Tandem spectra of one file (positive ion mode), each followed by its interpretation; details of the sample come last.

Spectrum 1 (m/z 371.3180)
129.0532,1.000 (C6H9O3+)
371.3153,0.629 (precursor)
147.0647,0.342 (C6H11O4+)
259.1887,0.335 (C14H27O4+)
101.0584,0.304 (C5H9O2+)
266.9995,0.235
111.0429,0.202 (C6H7O2+)
241.1768,0.137
59.0617,0.120
73.0473,0.120
355.2127,0.113
71.0873,0.098
355.0757,0.091
311.2154,0.085
287.8806,0.081
248.9858,0.076
83.0836,0.073
57.0693,0.060 (C4H9+)
69.0682,0.060 (C5H9+)
83.0492,0.036
Annotation: Likely formula C22H42O4 ([M+H]+, ion C22H43O4+). Likely class: Fatty Acyls. (p = 0.96). Observed at 5.1 min.
Ranked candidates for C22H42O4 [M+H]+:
Di(2-ethylhexyl) adipate, CCCCC(CC)COC(=O)CCCCC(=O)OCC(CC)CCCC: 30%
Dioctyl adipate, CCCCCCCCOC(=O)CCCCC(=O)OCCCCCCCC: 12%
bis(6-methylheptyl) hexanedioate, CC(C)CCCCCOC(=O)CCCCC(=O)OCCCCCC(C)C: 4%
not listed: 54%

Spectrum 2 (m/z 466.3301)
466.3303,1.000 (precursor)
294.3156,0.331 (C20H40N+)
312.3257,0.154 (C20H42NO+)
448.3185,0.119 (C23H47NO5P+)
239.1483,0.051
449.3861,0.044
392.2933,0.034 (C20H43NO4P+)
423.2932,0.020
155.0100,0.018 (C3H8O5P+)
133.0857,0.016
431.3424,0.010
177.1117,0.009
431.3562,0.009
448.3793,0.009
198.0539,0.008
89.0610,0.007
Annotation: Likely formula C23H48NO6P ([M+H]+, ion C23H49NO6P+). Likely class: Glycerophospholipids. (p = 0.96). Observed at 3.0 min.

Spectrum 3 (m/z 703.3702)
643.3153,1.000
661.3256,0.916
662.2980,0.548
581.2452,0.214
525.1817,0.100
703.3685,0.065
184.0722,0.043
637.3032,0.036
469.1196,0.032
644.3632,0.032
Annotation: Not annotated. Observed at 2.7 min.

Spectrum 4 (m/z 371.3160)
129.0541,1.000 (C6H9O3+)
371.3135,0.575 (precursor)
147.0643,0.339 (C6H11O4+)
241.1795,0.285 (C14H25O3+)
259.1899,0.266 (C14H27O4+)
111.0442,0.260 (C6H7O2+)
101.0591,0.164 (C5H9O2+)
71.0859,0.077 (C5H11+)
57.0722,0.060
355.1043,0.059
83.0492,0.058 (C5H7O+)
133.0661,0.046
326.3389,0.042
55.0564,0.038
59.0618,0.031
129.0857,0.030
286.9794,0.023
88.1126,0.022
97.1018,0.022
267.0024,0.022
Annotation: Likely formula C22H42O4 ([M+H]+, ion C22H43O4+). Likely class: Fatty Acyls. (p = 0.98). Observed at 4.3 min.
Ranked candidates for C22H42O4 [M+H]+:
Di(2-ethylhexyl) adipate, CCCCC(CC)COC(=O)CCCCC(=O)OCC(CC)CCCC: 30%
Dioctyl adipate, CCCCCCCCOC(=O)CCCCC(=O)OCCCCCCCC: 12%
bis(6-methylheptyl) hexanedioate, CC(C)CCCCCOC(=O)CCCCC(=O)OCCCCCC(C)C: 4%
not listed: 54%

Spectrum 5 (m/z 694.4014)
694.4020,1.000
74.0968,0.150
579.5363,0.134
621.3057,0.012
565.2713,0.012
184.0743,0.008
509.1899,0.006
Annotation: Unassigned. Observed at 4.9 min.

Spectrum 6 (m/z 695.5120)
695.5116,1.000 (precursor)
636.4380,0.331 (C34H64NNaO6P+)
512.4446,0.247
146.9809,0.010
472.4518,0.007
Annotation: Likely formula C37H73N2O6P ([M+Na]+, ion C37H73N2NaO6P+). Likely class: Sphingolipids. (p = 0.99). Observed at 4.6 min.

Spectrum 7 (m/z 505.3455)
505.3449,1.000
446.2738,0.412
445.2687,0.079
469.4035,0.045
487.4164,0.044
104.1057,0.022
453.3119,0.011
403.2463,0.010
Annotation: Not annotated. Observed at 2.0 min.

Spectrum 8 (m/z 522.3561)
522.3569,1.000 (precursor)
184.0732,0.496 (C5H15NO4P+)
504.3465,0.204 (C26H51NO6P+)
104.1075,0.115 (C5H14NO+)
339.2899,0.032 (C21H39O3+)
124.9993,0.029 (C2H6O4P+)
86.0966,0.020 (C5H12N+)
520.6795,0.016
258.1095,0.014
445.2710,0.011
Annotation: Level 3: LPC 18:1 | C26H52NO7P | [M+H]+. Observed at 1.9 min.

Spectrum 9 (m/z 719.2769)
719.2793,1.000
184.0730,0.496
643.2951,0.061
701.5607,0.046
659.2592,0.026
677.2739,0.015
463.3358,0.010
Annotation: No annotation. Observed at 4.8 min.

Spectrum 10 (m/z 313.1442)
149.0224,1.000 (C8H5O3+)
91.0543,0.822 (C7H7+)
205.0853,0.203 (C12H13O3+)
313.1418,0.155 (precursor)
239.0701,0.050 (C15H11O3+)
257.2666,0.038
121.0283,0.028
210.9287,0.022
Annotation: [M+H]+ of C19H20O4: Benzyl butyl phthalate, CCCCOC(=O)c1ccccc1C(=O)OCc1ccccc1, or an isomer much like it. Likely class: Benzene and substituted derivatives. (p = 0.96). Observed at 3.8 min.
Ranked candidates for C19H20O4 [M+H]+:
Benzyl butyl phthalate, CCCCOC(=O)c1ccccc1C(=O)OCc1ccccc1: 42%
not listed: 58%

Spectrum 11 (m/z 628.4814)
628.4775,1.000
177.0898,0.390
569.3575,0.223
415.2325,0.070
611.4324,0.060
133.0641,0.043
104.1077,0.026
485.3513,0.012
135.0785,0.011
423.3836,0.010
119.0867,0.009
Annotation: No confident match or formula. Observed at 4.3 min.

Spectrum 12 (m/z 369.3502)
369.3518,1.000 (precursor)
147.1163,0.145 (C11H15+)
135.1157,0.102 (C10H15+)
161.1326,0.073 (C12H17+)
324.3259,0.066
201.1613,0.057 (C15H21+)
243.2079,0.056 (C18H27+)
95.0859,0.055 (C7H11+)
287.2762,0.055
189.1622,0.044 (C14H21+)
175.1469,0.043 (C13H19+)
149.1337,0.039
217.1931,0.037 (C16H25+)
133.1005,0.036 (C10H13+)
324.3423,0.032
259.2419,0.032 (C19H31+)
121.1020,0.031 (C9H13+)
79.0544,0.029 (C6H7+)
81.0702,0.028 (C6H9+)
71.0926,0.027
229.1933,0.027 (C17H25+)
119.0851,0.027 (C9H11+)
215.1802,0.026 (C16H23+)
83.0877,0.026
123.1165,0.026 (C9H15+)
203.1808,0.026
55.0542,0.024 (C4H7+)
145.0958,0.024
257.2247,0.023 (C19H29+)
233.2255,0.022 (C17H29+)
193.1936,0.020 (C14H25+)
327.3096,0.020
109.0999,0.018 (C8H13+)
205.1950,0.015 (C15H25+)
93.0716,0.014
247.2391,0.011 (C18H31+)
Annotation: Best ion formula, uncertain: C27H45+. (p = 0.80). Observed at 4.2 min.

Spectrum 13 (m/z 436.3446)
436.3436,1.000 (precursor)
149.0219,0.769 (C8H5O3+)
391.2848,0.624 (C24H39O4+)
167.0323,0.162 (C8H7O4+)
418.3784,0.151
279.1565,0.124 (C16H23O4+)
419.3745,0.078
71.0860,0.072 (C5H11+)
57.0701,0.059 (C4H9+)
434.3222,0.049
88.1143,0.044
278.2102,0.039 (C17H28NO2+)
165.0287,0.037
222.1531,0.026
208.1791,0.025
147.0210,0.021
117.0091,0.019
Annotation: Likely formula C26H42O4 ([M+NH4]+, ion C26H46NO4+). Likely class: Benzene and substituted derivatives. (p = 0.91). Observed at 3.9 min.

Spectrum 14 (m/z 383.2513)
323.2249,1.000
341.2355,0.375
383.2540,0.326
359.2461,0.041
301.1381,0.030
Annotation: No annotation. Observed at 3.2 min.

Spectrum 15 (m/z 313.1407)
149.0225,1.000 (C8H5O3+)
91.0544,0.802 (C7H7+)
205.0851,0.275 (C12H13O3+)
313.1433,0.123 (precursor)
235.1468,0.056 (C18H19+)
227.1565,0.047
179.1466,0.042
281.2487,0.035
222.8712,0.031
55.0606,0.031
109.1013,0.027
161.1333,0.027
93.0713,0.023
184.0799,0.021
Annotation: [M+H]+ of C19H20O4: Benzyl butyl phthalate, CCCCOC(=O)c1ccccc1C(=O)OCc1ccccc1, or an isomer much like it. (p = 0.94). Observed at 2.4 min.
Ranked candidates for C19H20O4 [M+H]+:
Benzyl butyl phthalate, CCCCOC(=O)c1ccccc1C(=O)OCc1ccccc1: 45%
not listed: 55%

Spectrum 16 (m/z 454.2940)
454.2922,1.000 (precursor)
313.2734,0.968 (C19H37O3+)
436.2818,0.274 (C21H43NO6P+)
282.2789,0.063 (C18H36NO+)
393.2400,0.055 (C19H38O6P+)
Annotation: [M+H]+ of LPE 16:0, C21H44NO7P (rule-based lipid annotation). Observed at 1.7 min.

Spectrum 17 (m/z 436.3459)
436.3417,1.000 (precursor)
149.0221,0.934 (C8H5O3+)
391.2831,0.548 (C24H39O4+)
184.0733,0.237
167.0316,0.171
261.1501,0.135
279.1575,0.093 (C16H23O4+)
419.3168,0.071 (C26H43O4+)
406.2319,0.070
391.3090,0.055
419.1678,0.047
113.1314,0.047 (C8H17+)
251.0455,0.044
376.3267,0.040
184.0882,0.031
418.3996,0.028
57.0711,0.023
Annotation: Likely formula C26H42O4 ([M+NH4]+, ion C26H46NO4+). Likely class: Benzene and substituted derivatives. (p = 0.92). Observed at 5.1 min.

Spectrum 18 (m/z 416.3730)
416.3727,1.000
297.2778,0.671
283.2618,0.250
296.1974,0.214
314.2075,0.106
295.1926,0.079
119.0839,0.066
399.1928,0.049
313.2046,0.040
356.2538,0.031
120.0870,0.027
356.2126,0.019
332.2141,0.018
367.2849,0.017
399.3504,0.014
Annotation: Not annotated. Observed at 2.3 min.

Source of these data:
Study design: Serum lipidomics of patients with secondary progressive multiple sclerosis (SPMS) compared with benign multiple sclerosis (BMS). The aim is to find lipid biomarkers that distinguish SPMS from BMS. Pooled plasma, lipid standards and experiment pool runs serve as controls.
Preparation in this study: Serum lipid extraction.
Sample metadata: method: LC-QTOF positive mode; run type: pooled QC
Project: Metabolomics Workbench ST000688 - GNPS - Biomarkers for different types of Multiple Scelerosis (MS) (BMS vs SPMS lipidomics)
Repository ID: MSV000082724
